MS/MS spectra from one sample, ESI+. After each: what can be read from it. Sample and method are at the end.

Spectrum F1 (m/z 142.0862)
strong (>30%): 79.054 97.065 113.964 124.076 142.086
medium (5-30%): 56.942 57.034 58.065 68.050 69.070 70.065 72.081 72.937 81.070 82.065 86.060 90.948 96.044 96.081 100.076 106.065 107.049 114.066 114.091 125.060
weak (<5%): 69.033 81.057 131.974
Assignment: Peaks explained: 124.076 C7H10NO+, 100.076 C5H10NO+, 97.065 C6H9O+, 86.060 C4H8NO+, 79.054 C6H7+, 58.065 C3H8N+. Ion formula C7H12NO2+; adduct and structure open. Retention time: 47 s.

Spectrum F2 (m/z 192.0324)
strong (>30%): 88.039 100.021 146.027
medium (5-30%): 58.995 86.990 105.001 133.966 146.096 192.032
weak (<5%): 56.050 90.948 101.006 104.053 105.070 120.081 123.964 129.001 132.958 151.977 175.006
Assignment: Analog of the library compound (O=C(O)CC(NCCS)C(=O)O); mass difference -2.0157, -H2. 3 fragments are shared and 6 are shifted. Ion C6H10NO4S+, neutral C6H9NO4S. Most simply two fewer hydrogens (one more ring or double bond), position undetermined. The scaffold is a hypothesis. Retention time: 48 s.

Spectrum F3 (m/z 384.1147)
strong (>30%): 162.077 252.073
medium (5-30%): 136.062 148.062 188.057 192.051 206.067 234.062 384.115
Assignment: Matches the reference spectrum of S-N6-succinyladenosine. Formula C14H17N5O8, ion [M+H]+, structure O=C(O)CC(Nc1ncnc2c1ncn2C1OC(CO)C(O)C1O)C(=O)O. Retention time: 51 s.

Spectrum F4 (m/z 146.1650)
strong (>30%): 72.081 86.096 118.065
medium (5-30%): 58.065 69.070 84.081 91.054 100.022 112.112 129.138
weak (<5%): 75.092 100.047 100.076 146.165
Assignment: C7H20N3+; most likely C7H19N3 as [M+H]+. No structure assigned. Class: Organonitrogen compounds. Retention time: 59 s.

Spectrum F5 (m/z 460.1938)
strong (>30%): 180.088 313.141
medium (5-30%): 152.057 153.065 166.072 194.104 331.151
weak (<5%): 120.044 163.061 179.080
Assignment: [M+H]+ of C20H25N7O6: 5-methyltetrahydrofolic acid, CN1c2c(nc(N)[nH]c2=O)NCC1CNc1ccc(C(=O)NC(CCC(=O)O)C(=O)O)cc1. Class: Pteridines and derivatives. Retention time: 61 s.
Chance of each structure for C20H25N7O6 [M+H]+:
  5-methyltetrahydrofolic acid, CN1c2c(nc(N)[nH]c2=O)NCC1CNc1ccc(C(=O)NC(CCC(=O)O)C(=O)O)cc1, p=0.96
  something else, p=0.04

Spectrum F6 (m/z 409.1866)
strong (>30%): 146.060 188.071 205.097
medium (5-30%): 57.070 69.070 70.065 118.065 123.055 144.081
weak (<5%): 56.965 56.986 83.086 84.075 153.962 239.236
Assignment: Ion formula C22H25N4O4+; adduct and structure open. Class: Indoles and derivatives. Retention time: 65 s.
Chance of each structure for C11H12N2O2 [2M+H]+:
  Tryptophan, NC(Cc1c[nH]c2ccccc12)C(=O)O, p=0.30
  something else, p=0.70

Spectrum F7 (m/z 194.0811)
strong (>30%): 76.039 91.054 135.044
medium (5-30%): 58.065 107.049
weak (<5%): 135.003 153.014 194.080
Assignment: Fragment formulas: 135.044 C8H7O2+, 91.054 C7H7+, 76.039 C2H6NO2+. [M+H]+ of C10H11NO3: Phenylacetylglycine, O=C(O)CNC(=O)Cc1ccccc1. Retention time: 79 s.
Chance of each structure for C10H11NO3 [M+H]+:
  Phenylacetylglycine, O=C(O)CNC(=O)Cc1ccccc1, p=0.91
  something else, p=0.09

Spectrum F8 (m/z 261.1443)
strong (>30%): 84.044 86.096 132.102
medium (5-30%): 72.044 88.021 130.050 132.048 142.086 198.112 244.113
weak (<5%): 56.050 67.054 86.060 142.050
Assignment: Putatively gamma-Glutamylleucine (C11H20N2O5, [M+H]+): CC(C)CC(NC(=O)CCC(N)C(=O)O)C(=O)O Stereochemistry is not determined. Retention time: 80 s.

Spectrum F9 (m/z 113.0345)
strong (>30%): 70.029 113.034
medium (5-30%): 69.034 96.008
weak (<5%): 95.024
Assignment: Assigned ions: 96.008 C4H2NO2+, 95.024 C4H3N2O+, 70.029 C3H4NO+. Ion formula C4H5N2O2+; adduct and structure open. Retention time: 81 s.

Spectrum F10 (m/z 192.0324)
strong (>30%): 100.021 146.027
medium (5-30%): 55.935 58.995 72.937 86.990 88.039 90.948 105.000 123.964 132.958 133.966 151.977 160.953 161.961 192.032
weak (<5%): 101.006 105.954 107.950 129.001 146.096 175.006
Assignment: Fragment formulas: 146.027 C5H8NO2S+, 105.000 C3H5O2S+, 100.021 C4H6NS+, 88.039 C3H6NO2+, 86.990 C3H3OS+, 58.995 C2H3S+. C6H10NO4S+; most likely C6H9NO4S as [M+H]+. No structure assigned. Class: Carboxylic acids and derivatives. Retention time: 95 s.
Chance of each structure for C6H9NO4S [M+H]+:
  2-methyl-1,3-thiazolidine-2,4-dicarboxylic acid, CC1(C(=O)O)NC(C(=O)O)CS1, p=0.46
  2-(carboxymethyl)-1,3-thiazolidine-4-carboxylic acid, O=C(O)CC1NC(C(=O)O)CS1, p=0.09
  thiomorpholine-3,5-dicarboxylic acid, O=C(O)C1CSCC(C(=O)O)N1, p=0.06
  2-methyl-1,3-thiazolidine-2,5-dicarboxylic acid, CC1(C(=O)O)NCC(C(=O)O)S1, p=0.05
  something else, p=0.34

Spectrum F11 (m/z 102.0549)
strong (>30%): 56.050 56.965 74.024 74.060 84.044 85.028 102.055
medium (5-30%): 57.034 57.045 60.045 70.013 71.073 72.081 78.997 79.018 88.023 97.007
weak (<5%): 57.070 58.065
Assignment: C4H8NO2+; most likely C4H7NO2 as [M+H]+. No structure assigned. Retention time: 113 s.
Chance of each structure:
  Homoserine lactone, NC1CCOC1=O as [M+H]+, p=0.26
  Homoserine, NC(CCO)C(=O)O as [M+H-H2O]+, p=0.06
  5,6-dihydro-4H-1,3-oxazin-4-ol, OC1CCOC=N1 as [M+H]+, p=0.03
  something else, p=0.65

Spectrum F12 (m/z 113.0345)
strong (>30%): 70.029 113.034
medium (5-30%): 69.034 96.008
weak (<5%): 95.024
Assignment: Ion formula C4H5N2O2+; adduct and structure open. Retention time: 113 s.

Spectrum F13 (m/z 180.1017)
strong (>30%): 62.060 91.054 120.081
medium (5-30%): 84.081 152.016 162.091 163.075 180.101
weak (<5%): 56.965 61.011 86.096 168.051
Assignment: C10H14NO2+; most likely C10H13NO2 as [M+H]+. No structure assigned. Retention time: 119 s.
Chance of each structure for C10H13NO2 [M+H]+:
  2-aminoethyl 2-phenylacetate, NCCOC(=O)Cc1ccccc1, p=0.43
  N-(2-hydroxyethyl)-2-phenylacetamide, O=C(Cc1ccccc1)NCCO, p=0.05
  something else, p=0.52

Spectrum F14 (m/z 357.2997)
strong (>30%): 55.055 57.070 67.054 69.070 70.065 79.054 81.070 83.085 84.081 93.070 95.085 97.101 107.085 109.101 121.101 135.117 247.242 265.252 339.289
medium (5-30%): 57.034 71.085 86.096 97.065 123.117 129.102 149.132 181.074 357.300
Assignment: Fragments: 265.252 C18H33O+, 247.242 C18H31+, 81.070 C6H9+. Ion C21H41O4+; neutral C21H40O4, RDBE 2; structure open. Retention time: 120 s.

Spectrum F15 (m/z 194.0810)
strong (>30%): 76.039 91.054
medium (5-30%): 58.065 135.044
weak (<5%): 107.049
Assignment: [M+H]+ of C10H11NO3: Phenylacetylglycine, O=C(O)CNC(=O)Cc1ccccc1. Retention time: 122 s.
Chance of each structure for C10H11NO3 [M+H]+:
  Phenylacetylglycine, O=C(O)CNC(=O)Cc1ccccc1, p=0.93
  something else, p=0.07

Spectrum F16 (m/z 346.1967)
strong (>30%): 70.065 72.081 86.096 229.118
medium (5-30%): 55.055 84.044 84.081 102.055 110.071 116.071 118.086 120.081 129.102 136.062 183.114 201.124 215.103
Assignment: C15H28N3O6+; most likely C15H27N3O6 as [M+H]+. No structure assigned. Retention time: 123 s.
Chance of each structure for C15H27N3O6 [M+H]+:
  Ile-Asp-Val, CCC(C)C(N)C(=O)NC(CC(=O)O)C(=O)NC(C(=O)O)C(C)C, p=0.48
  Leu-Asp-Val, CC(C)CC(N)C(=O)NC(CC(=O)O)C(=O)NC(C(=O)O)C(C)C, p=0.17
  something else, p=0.35

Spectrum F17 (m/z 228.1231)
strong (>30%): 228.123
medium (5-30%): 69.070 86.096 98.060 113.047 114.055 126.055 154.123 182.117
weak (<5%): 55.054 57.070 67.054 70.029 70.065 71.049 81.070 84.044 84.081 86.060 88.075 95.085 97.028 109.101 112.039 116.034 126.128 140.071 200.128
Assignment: Ion formula C11H18NO4+; adduct and structure open. Retention time: 139 s.

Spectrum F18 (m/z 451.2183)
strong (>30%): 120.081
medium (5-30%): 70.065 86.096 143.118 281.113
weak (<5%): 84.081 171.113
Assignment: C21H31N4O7+; most likely C21H30N4O7 as [M+H]+. No structure assigned. Retention time: 139 s.

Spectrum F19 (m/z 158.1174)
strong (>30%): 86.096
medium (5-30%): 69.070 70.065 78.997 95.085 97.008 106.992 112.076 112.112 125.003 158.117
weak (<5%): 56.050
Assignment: Ion formula C8H16NO2+; adduct and structure open. Possibly formed in the source. Retention time: 139 s.

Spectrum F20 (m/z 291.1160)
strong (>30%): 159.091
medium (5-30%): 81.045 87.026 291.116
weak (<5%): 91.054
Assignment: Main product ions: 159.091 C10H11N2+, 91.054 C7H7+, 87.026 C4H7S+, 81.045 C4H5N2+. Best ion formula, uncertain: C15H19N2O2S+. Retention time: 141 s.
Chance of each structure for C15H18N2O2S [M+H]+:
  benzylpenillamine, CC(C)(S)C(C(=O)O)n1ccnc1Cc1ccccc1, p=0.45
  something else, p=0.55

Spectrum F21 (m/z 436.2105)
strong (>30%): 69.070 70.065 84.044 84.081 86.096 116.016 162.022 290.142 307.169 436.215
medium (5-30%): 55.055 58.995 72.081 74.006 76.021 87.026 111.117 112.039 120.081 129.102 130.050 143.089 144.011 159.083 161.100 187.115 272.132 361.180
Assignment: Assigned ions: 290.142 C13H24NO4S+, 162.022 C5H8NO3S+, 116.016 C4H6NOS+, 69.070 C5H9+. C18H34N3O7S+; most likely C18H33N3O7S as [M+H]+. No structure assigned. Retention time: 142 s.

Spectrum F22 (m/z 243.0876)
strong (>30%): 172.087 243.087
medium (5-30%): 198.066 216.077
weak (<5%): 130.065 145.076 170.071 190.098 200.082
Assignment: Main product ions: 216.077 C11H10N3O2+, 200.082 C11H10N3O+, 198.066 C11H8N3O+, 172.087 C10H10N3+, 170.071 C10H8N3+, 145.076 C9H9N2+. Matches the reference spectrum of lumichrome. Formula C12H10N4O2, ion [M+H]+, structure Cc1cc2nc3nc(O)nc(O)c3nc2cc1C. Retention time: 143 s.

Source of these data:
Source: Mus musculus
Acquired on: Q Exactive
Preparation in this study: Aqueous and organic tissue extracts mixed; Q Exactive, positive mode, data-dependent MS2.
Method: Q Exactive, positive mode, ddMS2
Extract: aqueous and organic extracts mixed
Material: oesophagus tissue
Title: Mice GIMap Oesophagus Positive
